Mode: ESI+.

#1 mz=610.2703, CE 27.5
strong (>30%): 125.0599 [C7H9O2+] 143.0701 [C7H11O3+] 145.1011 [C11H13+] 163.1119 [C11H15O+] 187.1115 [C13H15O+] 205.1224 [C13H17O2+] 215.1068 [C14H15O2+] 233.1170 [C14H17O3+] 251.1278 [C14H19O4+] 269.1382 [C14H21O5+]
Ion C26H44NO15+, likely [M+NH4]+ of C26H40O15; structure open. Confidence 0.98.

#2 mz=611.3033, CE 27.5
strong (>30%): 345.2397 [C20H34NaO3+] 347.2553 [C20H36NaO3+] 611.3040 [precursor]
medium (5-30%): 289.0527 [C9H14NaO9+] 363.2502 [C20H36NaO4+] 567.3142 [C28H48NaO10+ (loss of CO2)]
weak (<5%): 245.0625 [C8H14NaO7+] 287.0366 458.1698 525.3035 [C26H46NaO9+ (loss of C3H2O3)]
Ion C29H48NaO12+, likely [M+Na]+ of C29H48O12; structure open. Confidence 0.96.

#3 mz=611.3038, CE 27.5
strong (>30%): 593.2928 [C29H46NaO11+ (loss of H2O)] 611.3035 [precursor]
medium (5-30%): 245.0631 [C8H14NaO7+] 289.0530 [C9H14NaO9+] 327.2572 345.2384 507.2932 [C26H44NaO8+] 549.3022 567.3135 [C28H48NaO10+ (loss of CO2)] 575.2822
Ion C29H48NaO12+, likely [M+Na]+ of C29H48O12; structure open. Confidence 0.93.

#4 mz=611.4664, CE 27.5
strong (>30%): 67.0550 [C5H7+] 79.0549 [C6H7+] 81.0705 [C6H9+] 91.0545 [C7H7+] 93.0704 [C7H9+] 95.0860 [C7H11+] 105.0702 [C8H9+] 119.0858 [C9H11+] 133.1013 [C10H13+] 611.4662 [precursor]
Composition C39H63O5+; not identified further. Confidence 0.99.

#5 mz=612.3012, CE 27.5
strong (>30%): 133.1012 [C10H13+] 175.0389 [C10H7O3+] 207.0651 [C11H11O4+]
medium (5-30%): 91.0547 [C7H7+] 105.0702 [C8H9+] 119.0493 [C8H7O+] 147.0439 [C9H7O2+] 173.1325 [C13H17+] 191.1429 [C13H19O+] 369.1180 [C17H21O9+]
Ion C30H46NO12+, likely [M+NH4]+ of C30H42O12; structure open. Confidence 0.99.
